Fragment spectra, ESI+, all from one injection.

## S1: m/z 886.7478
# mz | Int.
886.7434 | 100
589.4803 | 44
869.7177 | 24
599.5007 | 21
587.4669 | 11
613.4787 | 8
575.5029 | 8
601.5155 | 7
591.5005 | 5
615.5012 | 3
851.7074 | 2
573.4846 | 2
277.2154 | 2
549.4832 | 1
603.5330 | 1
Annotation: Tentative composition C55H100NO7+. Retention 9.2 min.
Assigned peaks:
886.7434 = C55H100NO7+ (precursor)
869.7177 = C55H97O7+ (NH3 lost)
851.7074 = C55H95O6+ (H2O + NH3 lost)
615.5012 = C39H67O5+
601.5155 = C39H69O4+
599.5007 = C39H67O4+
591.5005 = C37H67O5+
589.4803 = C37H65O5+
587.4669 = C37H63O5+
575.5029 = C37H67O4+
573.4846 = C37H65O4+

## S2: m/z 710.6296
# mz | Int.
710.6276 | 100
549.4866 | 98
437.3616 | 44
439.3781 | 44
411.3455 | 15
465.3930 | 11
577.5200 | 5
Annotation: Lipid: TG 40:1 (C43H80O6, [M+NH4]+). Sum composition; the individual chains are not resolved. Retention 9.3 min.
Assigned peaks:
710.6276 = C43H84NO6+ (precursor)
577.5200 = C37H69O4+ (C6H15NO2 lost)
549.4866 = C35H65O4+ (C8H19NO2 lost)
465.3930 = C29H53O4+
439.3781 = C27H51O4+
437.3616 = C27H49O4+
411.3455 = C25H47O4+

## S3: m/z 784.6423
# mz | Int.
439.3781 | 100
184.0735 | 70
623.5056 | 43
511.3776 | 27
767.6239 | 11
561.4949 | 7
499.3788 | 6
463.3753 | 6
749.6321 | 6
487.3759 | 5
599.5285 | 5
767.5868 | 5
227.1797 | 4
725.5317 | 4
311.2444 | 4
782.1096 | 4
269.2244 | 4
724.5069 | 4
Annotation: triacylglycerol; TG 46:6; C49H82O6; [M+NH4]+. Sum composition; the individual chains are not resolved. Retention 9.2 min.
Assigned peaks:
767.6239 = C49H83O6+ (NH3 lost)
623.5056 = C41H67O4+ (C8H19NO2 lost)
511.3776 = C33H51O4+
499.3788 = C32H51O4+
487.3759 = C31H51O4+
463.3753 = C29H51O4+
439.3781 = C27H51O4+
227.1797 = C17H23+

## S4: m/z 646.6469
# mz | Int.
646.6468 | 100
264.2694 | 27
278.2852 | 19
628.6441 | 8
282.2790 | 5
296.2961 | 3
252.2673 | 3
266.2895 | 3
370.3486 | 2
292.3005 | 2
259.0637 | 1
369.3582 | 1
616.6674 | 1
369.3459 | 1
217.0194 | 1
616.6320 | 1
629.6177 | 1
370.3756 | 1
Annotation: The ion is C43H84NO2+. Likely class: Sphingolipids. Retention 9.1 min.
Assigned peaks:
646.6468 = C43H84NO2+ (precursor)
296.2961 = C19H38NO+
292.3005 = C20H38N+
282.2790 = C18H36NO+
278.2852 = C19H36N+
264.2694 = C18H34N+
252.2673 = C17H34N+

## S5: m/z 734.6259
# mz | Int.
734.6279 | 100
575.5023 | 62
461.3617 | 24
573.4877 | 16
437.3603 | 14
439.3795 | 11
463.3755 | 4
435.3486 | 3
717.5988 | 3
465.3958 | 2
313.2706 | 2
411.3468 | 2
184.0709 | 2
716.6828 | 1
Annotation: [M+NH4]+ of TG 42:3, C45H80O6 (rule-based lipid annotation). Only the total of carbons and double bonds is known. Retention 9.2 min.
Assigned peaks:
734.6279 = C45H84NO6+ (precursor)
717.5988 = C45H81O6+ (NH3 lost)
575.5023 = C37H67O4+ (C8H17NO2 lost)
573.4877 = C37H65O4+ (C8H19NO2 lost)
463.3755 = C29H51O4+
461.3617 = C29H49O4+
439.3795 = C27H51O4+
437.3603 = C27H49O4+
435.3486 = C27H47O4+

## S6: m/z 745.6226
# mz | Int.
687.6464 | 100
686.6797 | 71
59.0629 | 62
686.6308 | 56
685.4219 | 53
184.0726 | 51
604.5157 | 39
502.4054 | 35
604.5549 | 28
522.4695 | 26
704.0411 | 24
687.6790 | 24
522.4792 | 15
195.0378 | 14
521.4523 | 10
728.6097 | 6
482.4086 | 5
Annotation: [M+H]+ of SM 37:1;O2, C42H85N2O6P (rule-based lipid annotation). Sum composition; the individual chains are not resolved. Retention 9.1 min.
Assigned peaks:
502.4054 = C28H57NO4P+
184.0726 = C5H15NO4P+

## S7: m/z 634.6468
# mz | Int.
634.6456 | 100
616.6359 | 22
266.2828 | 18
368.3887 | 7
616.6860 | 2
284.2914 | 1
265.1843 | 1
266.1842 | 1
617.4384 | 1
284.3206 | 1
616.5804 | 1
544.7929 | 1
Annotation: The ion is C42H84NO2+. Retention 9.1 min.
Assigned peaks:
634.6456 = C42H84NO2+ (precursor)
616.6359 = C42H82NO+ (H2O lost)
368.3887 = C24H50NO+
266.2828 = C18H36N+

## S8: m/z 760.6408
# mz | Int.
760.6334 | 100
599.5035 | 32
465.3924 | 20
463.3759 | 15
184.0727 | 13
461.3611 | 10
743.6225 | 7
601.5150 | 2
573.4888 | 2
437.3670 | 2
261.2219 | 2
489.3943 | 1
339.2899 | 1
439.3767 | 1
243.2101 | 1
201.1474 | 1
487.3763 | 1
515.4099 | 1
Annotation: Level 3: TG 44:4 | C47H82O6 | [M+NH4]+. Only the total of carbons and double bonds is known. Retention 9.2 min.
Assigned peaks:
743.6225 = C47H83O6+ (NH3 lost)
599.5035 = C39H67O4+ (C8H19NO2 lost)
573.4888 = C37H65O4+ (C10H21NO2 lost)
489.3943 = C31H53O4+
465.3924 = C29H53O4+
463.3759 = C29H51O4+
461.3611 = C29H49O4+
261.2219 = C18H29O+

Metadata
Species: Homo sapiens
Material: fasted plasma
Method: positive mode QTOF
Clinical group: bipolar disorder (type I)
Project: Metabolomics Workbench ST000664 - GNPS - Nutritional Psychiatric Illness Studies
